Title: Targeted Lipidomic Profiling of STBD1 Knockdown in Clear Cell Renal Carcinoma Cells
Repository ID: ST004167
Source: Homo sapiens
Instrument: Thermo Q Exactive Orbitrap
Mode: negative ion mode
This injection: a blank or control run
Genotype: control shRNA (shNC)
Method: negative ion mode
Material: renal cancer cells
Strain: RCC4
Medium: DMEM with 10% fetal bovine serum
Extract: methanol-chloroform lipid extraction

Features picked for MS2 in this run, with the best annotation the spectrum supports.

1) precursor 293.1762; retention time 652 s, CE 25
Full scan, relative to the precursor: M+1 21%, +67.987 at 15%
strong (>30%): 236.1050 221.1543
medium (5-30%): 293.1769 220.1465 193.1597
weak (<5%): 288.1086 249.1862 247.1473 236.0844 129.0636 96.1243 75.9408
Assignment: Ion formula C17H25O4-; adduct and structure open. (p = 1.00).
Peak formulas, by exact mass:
193.1597 = C13H21O-
220.1465 = C14H20O2-•
221.1543 = C14H21O2- (loss of C3H4O2)
236.1050 = C13H16O4-•
293.1769 = C17H25O4- (precursor)

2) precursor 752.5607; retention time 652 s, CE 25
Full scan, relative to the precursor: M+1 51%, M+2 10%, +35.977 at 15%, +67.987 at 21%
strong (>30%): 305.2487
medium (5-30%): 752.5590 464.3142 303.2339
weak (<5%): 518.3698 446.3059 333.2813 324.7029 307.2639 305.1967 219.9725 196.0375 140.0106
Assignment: Ion C43H79NO7P-, likely [M-H]- of C43H80NO7P; structure open. Likely class: Glycerophospholipids. (p = 1.00).
Peak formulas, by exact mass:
305.2487 = C20H33O2-
464.3142 = C23H47NO6P-
752.5590 = C43H79NO7P- (precursor)

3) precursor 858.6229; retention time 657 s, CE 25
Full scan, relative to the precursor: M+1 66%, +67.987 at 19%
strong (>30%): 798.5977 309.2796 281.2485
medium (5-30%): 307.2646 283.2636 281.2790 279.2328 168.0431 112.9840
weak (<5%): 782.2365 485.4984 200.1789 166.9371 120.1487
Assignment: Level 3: PC 18:1_20:1 | C46H88NO8P | [M+HCOO]-.
Peak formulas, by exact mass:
168.0431 = C4H11NO4P-
279.2328 = C18H31O2-
281.2485 = C18H33O2-
283.2636 = C18H35O2-
307.2646 = C20H35O2-
309.2796 = C20H37O2-

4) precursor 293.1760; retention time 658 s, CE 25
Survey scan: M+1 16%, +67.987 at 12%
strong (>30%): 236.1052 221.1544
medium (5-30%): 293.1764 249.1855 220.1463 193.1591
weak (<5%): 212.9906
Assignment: Ion formula C17H25O4-; adduct and structure open. (p = 1.00).
Peak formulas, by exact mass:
193.1591 = C13H21O-
220.1463 = C14H20O2-•
221.1544 = C14H21O2- (loss of C3H4O2)
236.1052 = C13H16O4-•
249.1855 = C16H25O2- (loss of CO2)
293.1764 = C17H25O4- (precursor)

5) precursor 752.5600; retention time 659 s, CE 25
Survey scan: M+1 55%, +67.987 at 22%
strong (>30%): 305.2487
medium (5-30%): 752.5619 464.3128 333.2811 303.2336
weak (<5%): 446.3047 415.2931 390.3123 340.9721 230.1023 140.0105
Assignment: Ion C43H79NO7P-, likely [M-H]- of C43H80NO7P; structure open. (p = 1.00).
Peak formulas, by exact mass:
303.2336 = C20H31O2-
305.2487 = C20H33O2-
752.5619 = C43H79NO7P- (precursor)

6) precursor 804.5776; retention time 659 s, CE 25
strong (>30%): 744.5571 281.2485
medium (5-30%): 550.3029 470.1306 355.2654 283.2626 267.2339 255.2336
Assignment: Lipid PC 34:1 (C42H82NO8P, [M+HCOO]-); chains and positions are not fixed. (p = 0.92).
Peak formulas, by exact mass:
255.2336 = C16H31O2-
281.2485 = C18H33O2-

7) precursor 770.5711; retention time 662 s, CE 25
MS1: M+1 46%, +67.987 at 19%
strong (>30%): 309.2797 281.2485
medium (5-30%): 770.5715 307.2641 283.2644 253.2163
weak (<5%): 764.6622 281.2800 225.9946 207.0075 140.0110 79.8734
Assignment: Lipid: PE 18:1_20:1 (C43H82NO8P, [M-H]-).
Peak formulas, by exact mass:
253.2163 = C16H29O2-
281.2485 = C18H33O2-
283.2644 = C18H35O2-
307.2641 = C20H35O2-
309.2797 = C20H37O2-
770.5715 = C43H81NO8P- (precursor)

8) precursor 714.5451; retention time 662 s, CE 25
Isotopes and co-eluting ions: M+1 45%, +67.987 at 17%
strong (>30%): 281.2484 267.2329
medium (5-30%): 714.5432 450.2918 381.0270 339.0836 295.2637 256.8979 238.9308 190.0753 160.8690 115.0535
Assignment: Ion C40H77NO7P-, likely [M-H]- of C40H78NO7P; structure open. (p = 0.96).
Peak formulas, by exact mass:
267.2329 = C17H31O2-
281.2484 = C18H33O2-
295.2637 = C19H35O2-
714.5432 = C40H77NO7P- (precursor)

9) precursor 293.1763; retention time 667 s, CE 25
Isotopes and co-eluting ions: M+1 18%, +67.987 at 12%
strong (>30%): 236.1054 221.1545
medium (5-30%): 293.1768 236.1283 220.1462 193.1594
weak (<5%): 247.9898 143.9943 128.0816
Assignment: Ion formula C17H25O4-; adduct and structure open. (p = 1.00).
Peak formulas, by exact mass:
193.1594 = C13H21O-
220.1462 = C14H20O2-•
221.1545 = C14H21O2- (loss of C3H4O2)
236.1054 = C13H16O4-•
293.1768 = C17H25O4- (precursor)

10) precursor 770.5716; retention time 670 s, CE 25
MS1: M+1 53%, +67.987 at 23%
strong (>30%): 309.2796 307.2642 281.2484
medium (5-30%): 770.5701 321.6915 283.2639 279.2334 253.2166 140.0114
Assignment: [M-H]- of PE 38:2, C43H82NO8P (rule-based lipid annotation). Only the total of carbons and double bonds is known.
Peak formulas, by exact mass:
140.0114 = C2H7NO4P-
253.2166 = C16H29O2-
279.2334 = C18H31O2-
281.2484 = C18H33O2-
283.2639 = C18H35O2-
307.2642 = C20H35O2-
309.2796 = C20H37O2-
770.5701 = C43H81NO8P- (precursor)

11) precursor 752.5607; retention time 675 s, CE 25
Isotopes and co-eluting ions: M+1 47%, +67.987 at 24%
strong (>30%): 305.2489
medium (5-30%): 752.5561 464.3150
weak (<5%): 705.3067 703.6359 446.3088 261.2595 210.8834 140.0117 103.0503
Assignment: Ion C43H79NO7P-, likely [M-H]- of C43H80NO7P; structure open. (p = 0.98).
Peak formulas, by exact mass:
305.2489 = C20H33O2-
464.3150 = C23H47NO6P-
752.5561 = C43H79NO7P- (precursor)

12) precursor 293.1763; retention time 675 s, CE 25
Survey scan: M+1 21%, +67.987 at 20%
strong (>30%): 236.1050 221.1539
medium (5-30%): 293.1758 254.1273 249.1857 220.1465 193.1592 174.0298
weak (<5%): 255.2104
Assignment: Ion C17H25O4-, likely [M-H]- of C17H26O4; structure open. (p = 0.97).
Peak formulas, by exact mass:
193.1592 = C13H21O-
220.1465 = C14H20O2-•
221.1539 = C14H21O2- (loss of C3H4O2)
236.1050 = C13H16O4-•
249.1857 = C16H25O2- (loss of CO2)
293.1758 = C17H25O4- (precursor)
Structure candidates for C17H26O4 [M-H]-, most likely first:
CC(C)(C)C1=CC(O)(CCC(=O)O)C=C(C(C)(C)C)C1=O (0.36)
CCOC(=O)C1=CC(O)(C(C)(C)C)C(=O)C(C(C)(C)C)=C1 (0.04)
(3,5-ditert-butyl-4-hydroxyphenyl) 3-hydroxypropanoate, CC(C)(C)c1cc(OC(=O)CCO)cc(C(C)(C)C)c1O (0.04)
other (0.56)

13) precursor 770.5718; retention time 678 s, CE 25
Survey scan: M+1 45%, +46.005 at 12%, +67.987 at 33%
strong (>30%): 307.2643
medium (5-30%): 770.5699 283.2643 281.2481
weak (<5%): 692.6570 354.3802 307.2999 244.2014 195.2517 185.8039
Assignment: Ion C43H81NO8P-, likely [M-H]- of C43H82NO8P; structure open. Likely class: Glycerophospholipids. (p = 0.97).
Peak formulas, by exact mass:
281.2481 = C18H33O2-
283.2643 = C18H35O2-
307.2643 = C20H35O2-
770.5699 = C43H81NO8P- (precursor)

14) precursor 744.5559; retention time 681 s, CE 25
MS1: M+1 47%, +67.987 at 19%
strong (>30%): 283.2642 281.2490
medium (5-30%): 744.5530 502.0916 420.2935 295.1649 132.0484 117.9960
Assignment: Ion formula C41H79NO8P-; adduct and structure open. (p = 0.92).
Peak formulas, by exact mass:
281.2490 = C18H33O2-
283.2642 = C18H35O2-
744.5530 = C41H79NO8P- (precursor)

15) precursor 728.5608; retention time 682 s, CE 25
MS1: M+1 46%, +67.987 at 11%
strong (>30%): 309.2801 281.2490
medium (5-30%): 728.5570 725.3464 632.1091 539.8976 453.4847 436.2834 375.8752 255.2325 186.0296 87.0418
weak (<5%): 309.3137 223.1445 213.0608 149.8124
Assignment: Lipid PE O-36:2 (C41H80NO7P, [M-H]-); chains and positions are not fixed. (p = 0.93).
Peak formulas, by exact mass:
255.2325 = C16H31O2-
281.2490 = C18H33O2-
309.2801 = C20H37O2-
436.2834 = C21H43NO6P-
728.5570 = C41H79NO7P- (precursor)

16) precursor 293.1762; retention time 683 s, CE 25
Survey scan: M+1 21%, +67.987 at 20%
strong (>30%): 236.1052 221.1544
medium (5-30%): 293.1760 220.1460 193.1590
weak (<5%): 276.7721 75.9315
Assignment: Ion C17H25O4-, likely [M-H]- of C17H26O4; structure open. (p = 0.98).
Peak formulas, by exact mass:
193.1590 = C13H21O-
220.1460 = C14H20O2-•
221.1544 = C14H21O2- (loss of C3H4O2)
236.1052 = C13H16O4-•
293.1760 = C17H25O4- (precursor)
Structure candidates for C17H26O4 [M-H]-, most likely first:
CC(C)(C)C1=CC(O)(CCC(=O)O)C=C(C(C)(C)C)C1=O (0.37)
CCOC(=O)C1=CC(O)(C(C)(C)C)C(=O)C(C(C)(C)C)=C1 (0.04)
(3,5-ditert-butyl-4-hydroxyphenyl) 3-hydroxypropanoate, CC(C)(C)c1cc(OC(=O)CCO)cc(C(C)(C)C)c1O (0.04)
other (0.55)

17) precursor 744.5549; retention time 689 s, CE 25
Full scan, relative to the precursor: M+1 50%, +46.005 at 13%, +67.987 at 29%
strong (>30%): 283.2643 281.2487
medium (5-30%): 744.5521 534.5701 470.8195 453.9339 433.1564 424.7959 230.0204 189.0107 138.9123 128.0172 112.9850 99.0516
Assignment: Ion C41H79NO8P-, likely [M-H]- of C41H80NO8P; structure open. (p = 1.00).
Peak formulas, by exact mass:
281.2487 = C18H33O2-
283.2643 = C18H35O2-
744.5521 = C41H79NO8P- (precursor)

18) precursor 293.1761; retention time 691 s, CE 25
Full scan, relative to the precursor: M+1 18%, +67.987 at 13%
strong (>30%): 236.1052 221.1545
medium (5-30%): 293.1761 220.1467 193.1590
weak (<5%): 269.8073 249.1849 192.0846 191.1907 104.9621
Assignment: Ion C17H25O4-, likely [M-H]- of C17H26O4; structure open. (p = 0.98).
Peak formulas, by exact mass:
193.1590 = C13H21O-
220.1467 = C14H20O2-•
221.1545 = C14H21O2- (loss of C3H4O2)
236.1052 = C13H16O4-•
293.1761 = C17H25O4- (precursor)
Structure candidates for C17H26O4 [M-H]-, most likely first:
CC(C)(C)C1=CC(O)(CCC(=O)O)C=C(C(C)(C)C)C1=O (0.36)
CCOC(=O)C1=CC(O)(C(C)(C)C)C(=O)C(C(C)(C)C)=C1 (0.04)
(3,5-ditert-butyl-4-hydroxyphenyl) 3-hydroxypropanoate, CC(C)(C)c1cc(OC(=O)CCO)cc(C(C)(C)C)c1O (0.04)
other (0.56)
